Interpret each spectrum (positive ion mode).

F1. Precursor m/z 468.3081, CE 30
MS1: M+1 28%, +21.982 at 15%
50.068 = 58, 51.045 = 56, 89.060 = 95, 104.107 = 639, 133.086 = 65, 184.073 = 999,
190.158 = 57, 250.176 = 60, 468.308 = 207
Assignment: Fragments are those of a lysophosphatidylcholine. Mass fits LPC 14:0, C22H46NO7P, as [M+H]+. Retention 2.1 min.
Annotated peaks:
468.308 C22H47NO7P+ precursor
190.158 C13H20N+
184.073 C5H15NO4P+
133.086 C6H13O3+
104.107 C5H14NO+
89.060 C4H9O2+

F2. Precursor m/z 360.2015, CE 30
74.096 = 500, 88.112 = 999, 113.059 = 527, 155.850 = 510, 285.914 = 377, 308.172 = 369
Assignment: Ion formula C17H30NO7+; adduct and structure open. This ion alone may not settle the call. Confidence 0.94. Retention 2.0 min.
Annotated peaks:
113.059 C6H9O2+
88.112 C5H14N+
74.096 C4H12N+

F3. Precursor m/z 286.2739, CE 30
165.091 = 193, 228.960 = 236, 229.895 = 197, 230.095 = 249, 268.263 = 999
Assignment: Ion formula C17H36NO2+; adduct and structure open. Confidence 0.99. Retention 2.1 min.
Annotated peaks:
268.263 C17H34NO+

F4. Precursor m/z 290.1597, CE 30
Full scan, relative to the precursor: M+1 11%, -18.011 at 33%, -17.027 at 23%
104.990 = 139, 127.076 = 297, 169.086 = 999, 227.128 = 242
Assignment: Ion formula C13H24NO6+; adduct and structure open. Confidence 0.98. Retention 2.1 min.
Annotated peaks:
227.128 C12H19O4+
169.086 C9H13O3+
127.076 C7H11O2+

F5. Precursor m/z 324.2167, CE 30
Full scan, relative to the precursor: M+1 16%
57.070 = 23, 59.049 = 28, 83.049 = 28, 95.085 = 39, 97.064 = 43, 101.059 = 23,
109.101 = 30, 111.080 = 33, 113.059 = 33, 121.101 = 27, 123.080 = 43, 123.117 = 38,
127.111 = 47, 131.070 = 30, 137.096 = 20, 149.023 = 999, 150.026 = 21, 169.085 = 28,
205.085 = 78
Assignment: Ion formula C18H30NO4+; adduct and structure open. Likely class: Benzene and substituted derivatives. Confidence 1.00. Retention 2.0 min.
Annotated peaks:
149.023 C8H5O3+
127.111 C8H15O+
123.080 C8H11O+
97.064 C6H9O+

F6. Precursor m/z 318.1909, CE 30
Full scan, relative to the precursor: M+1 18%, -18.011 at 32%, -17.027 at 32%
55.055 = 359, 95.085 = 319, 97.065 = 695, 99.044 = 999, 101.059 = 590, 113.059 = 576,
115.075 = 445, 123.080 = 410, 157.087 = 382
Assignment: Best ion formula, uncertain: C15H28NO6+. Confidence 0.87. Retention 2.0 min.
Annotated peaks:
157.087 C8H13O3+
123.080 C8H11O+
115.075 C6H11O2+
113.059 C6H9O2+
101.059 C5H9O2+
99.044 C5H7O2+
97.065 C6H9O+
95.085 C7H11+
55.055 C4H7+

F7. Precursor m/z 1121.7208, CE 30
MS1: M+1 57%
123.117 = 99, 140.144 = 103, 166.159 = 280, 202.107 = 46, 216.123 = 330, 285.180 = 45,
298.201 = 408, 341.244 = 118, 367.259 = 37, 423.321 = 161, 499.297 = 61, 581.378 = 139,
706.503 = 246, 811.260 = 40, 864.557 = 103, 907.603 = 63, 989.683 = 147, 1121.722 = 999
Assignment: Unknown. Retention 2.0 min.

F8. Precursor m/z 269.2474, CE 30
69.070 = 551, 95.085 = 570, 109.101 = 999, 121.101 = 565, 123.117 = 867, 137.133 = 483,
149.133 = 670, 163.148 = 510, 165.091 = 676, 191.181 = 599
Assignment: Ion formula C17H33O2+; adduct and structure open. Confidence 0.90. Retention 2.0 min.
Annotated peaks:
137.133 C10H17+
123.117 C9H15+
121.101 C9H13+
109.101 C8H13+
95.085 C7H11+
69.070 C5H9+
Possible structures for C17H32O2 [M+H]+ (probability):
CCC1(O)CCC2C(C)(C)CCCC2(C)C1CCO, p=39%
CC1(C)CCCC2(C)C1CCCC(C)(O)C2CCO, p=14%
CC(CO)C1C(C)(O)CCC2C(C)(C)CCCC21C, p=5%
CC(O)CC1C(C)(O)CCC2C(C)(C)CCCC21C, p=4%
other, p=38%

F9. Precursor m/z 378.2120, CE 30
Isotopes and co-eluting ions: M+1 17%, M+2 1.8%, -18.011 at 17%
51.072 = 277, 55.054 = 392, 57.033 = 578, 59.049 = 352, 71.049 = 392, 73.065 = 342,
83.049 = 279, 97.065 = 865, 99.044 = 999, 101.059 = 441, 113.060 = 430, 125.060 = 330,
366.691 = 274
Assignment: Ion formula C17H32NO8+; adduct and structure open. Confidence 0.98. Retention 1.9 min.
Annotated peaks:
125.060 C7H9O2+
113.060 C6H9O2+
101.059 C5H9O2+
99.044 C5H7O2+
97.065 C6H9O+
83.049 C5H7O+
73.065 C4H9O+
71.049 C4H7O+
59.049 C3H7O+
57.033 C3H5O+
55.054 C4H7+

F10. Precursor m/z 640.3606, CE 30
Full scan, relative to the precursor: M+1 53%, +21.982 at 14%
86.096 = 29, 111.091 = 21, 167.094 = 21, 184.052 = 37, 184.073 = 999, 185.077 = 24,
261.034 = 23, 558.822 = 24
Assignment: Unassigned. Retention 2.1 min.

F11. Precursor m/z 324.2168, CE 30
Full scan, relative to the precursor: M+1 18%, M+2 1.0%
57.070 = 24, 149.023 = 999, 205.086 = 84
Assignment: Ion formula C18H30NO4+; adduct and structure open. Likely class: Benzene and substituted derivatives. Confidence 1.00. Retention 2.1 min.
Annotated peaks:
149.023 C8H5O3+

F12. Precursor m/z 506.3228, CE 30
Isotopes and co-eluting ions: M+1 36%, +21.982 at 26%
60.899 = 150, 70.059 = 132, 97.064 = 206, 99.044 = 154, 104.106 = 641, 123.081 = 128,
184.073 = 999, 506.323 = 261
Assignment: lysophosphatidylcholine; LPC 17:2; C25H48NO7P; [M+H]+. Retention 2.1 min.
Annotated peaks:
506.323 C25H49NO7P+ precursor
184.073 C5H15NO4P+
123.081 C8H11O+
104.106 C5H14NO+
99.044 C5H7O2+
97.064 C6H9O+

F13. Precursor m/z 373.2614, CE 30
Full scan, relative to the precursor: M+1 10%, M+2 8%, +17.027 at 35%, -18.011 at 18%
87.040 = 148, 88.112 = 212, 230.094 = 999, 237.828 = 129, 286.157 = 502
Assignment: Unknown. Retention 2.0 min.

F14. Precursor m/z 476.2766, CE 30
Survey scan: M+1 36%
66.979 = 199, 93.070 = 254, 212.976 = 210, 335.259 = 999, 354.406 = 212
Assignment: LPE 18:3, C23H42NO7P, [M+H]+; lysophosphatidylethanolamine by its class-specific fragments. Double-bond position and branching are not determined. Retention 2.0 min.
Annotated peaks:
93.070 C7H9+

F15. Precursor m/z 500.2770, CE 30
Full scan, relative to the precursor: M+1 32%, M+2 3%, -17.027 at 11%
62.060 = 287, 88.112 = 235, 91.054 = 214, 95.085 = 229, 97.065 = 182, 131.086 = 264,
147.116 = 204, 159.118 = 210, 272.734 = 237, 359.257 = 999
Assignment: Fragments are those of a lysophosphatidylethanolamine. Mass fits LPE 20:5, C25H42NO7P, as [M+H]+. Retention 1.9 min.
Annotated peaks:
359.257 C23H35O3+
147.116 C11H15+
131.086 C10H11+
97.065 C6H9O+
95.085 C7H11+
91.054 C7H7+
88.112 C5H14N+
62.060 C2H8NO+

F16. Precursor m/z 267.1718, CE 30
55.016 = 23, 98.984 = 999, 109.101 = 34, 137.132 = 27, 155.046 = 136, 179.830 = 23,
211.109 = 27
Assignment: Best structure, with high confidence: Tributyl phosphate, CCCCOP(=O)(OCCCC)OCCCC (C12H27O4P, [M+H]+). Confidence 0.91. Retention 2.1 min.
Annotated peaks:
155.046 C4H12O4P+
98.984 H4O4P+
Possible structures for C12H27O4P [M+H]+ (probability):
Tributyl phosphate, CCCCOP(=O)(OCCCC)OCCCC, p=91%
other, p=9%

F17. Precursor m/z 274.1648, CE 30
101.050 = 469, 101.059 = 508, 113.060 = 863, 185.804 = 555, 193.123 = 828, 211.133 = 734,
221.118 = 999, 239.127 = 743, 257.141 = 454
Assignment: Ion C13H24NO5+, likely [M+NH4]+ of C13H20O5; structure open. Confidence 0.96. Retention 2.0 min.
Annotated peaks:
239.127 C13H19O4+
221.118 C13H17O3+
211.133 C12H19O3+
193.123 C12H17O2+
113.060 C6H9O2+
101.059 C5H9O2+

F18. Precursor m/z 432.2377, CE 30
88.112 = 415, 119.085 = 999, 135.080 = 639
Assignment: Ion formula C24H34NO6+; adduct and structure open. Confidence 0.91. Retention 2.0 min.
Annotated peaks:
135.080 C9H11O+
119.085 C9H11+
88.112 C5H14N+

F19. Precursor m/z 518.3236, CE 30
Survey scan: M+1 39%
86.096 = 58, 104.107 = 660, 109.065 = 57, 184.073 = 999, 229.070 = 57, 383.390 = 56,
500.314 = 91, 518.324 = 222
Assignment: LPC 18:3, C26H48NO7P, [M+H]+; lysophosphatidylcholine by its class-specific fragments. Retention 2.1 min.
Annotated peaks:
518.324 C26H49NO7P+ precursor
500.314 C26H47NO6P+
184.073 C5H15NO4P+
109.065 C7H9O+
104.107 C5H14NO+
86.096 C5H12N+

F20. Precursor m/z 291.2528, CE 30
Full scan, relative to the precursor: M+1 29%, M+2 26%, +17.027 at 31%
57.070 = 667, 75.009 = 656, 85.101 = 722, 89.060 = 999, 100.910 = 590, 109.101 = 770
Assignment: Ion C16H35O4+, likely [M+H]+ of C16H34O4; structure open. Confidence 0.91. Retention 2.1 min.
Annotated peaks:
109.101 C8H13+
85.101 C6H13+
57.070 C4H9+
Possible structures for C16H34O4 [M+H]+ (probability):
2-[2-(2-decoxyethoxy)ethoxy]ethanol, CCCCCCCCCCOCCOCCOCCO, p=39%
other, p=61%

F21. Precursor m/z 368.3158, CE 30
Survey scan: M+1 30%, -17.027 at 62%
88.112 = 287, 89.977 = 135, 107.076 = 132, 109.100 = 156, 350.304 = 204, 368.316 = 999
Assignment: Ion formula C22H42NO3+; adduct and structure open. Confidence 0.96. Retention 2.1 min.
Annotated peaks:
368.316 C22H42NO3+ precursor
350.304 C22H40NO2+
109.100 C8H13+
88.112 C5H14N+

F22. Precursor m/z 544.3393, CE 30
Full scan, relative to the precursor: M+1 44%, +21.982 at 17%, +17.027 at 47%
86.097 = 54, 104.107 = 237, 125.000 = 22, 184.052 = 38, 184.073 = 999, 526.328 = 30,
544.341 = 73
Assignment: Lipid: LPC 20:4 (C28H50NO7P, [M+H]+). Retention 2.1 min.
Annotated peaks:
544.341 C28H51NO7P+ precursor
184.073 C5H15NO4P+
104.107 C5H14NO+
86.097 C5H12N+

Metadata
Organism: Caenorhabditis elegans
Mass spectrometer: Thermo Orbitrap ID-X Tribrid
Run details: medium: NGM plates with OP50, 51 mM NaCl; material: whole worms (day 1 adults); genotype: osm-8(dr170) mutant; time: day 1 adult; method: positive mode lipidomics, C18; sample source: C.Elegans tissue
Project: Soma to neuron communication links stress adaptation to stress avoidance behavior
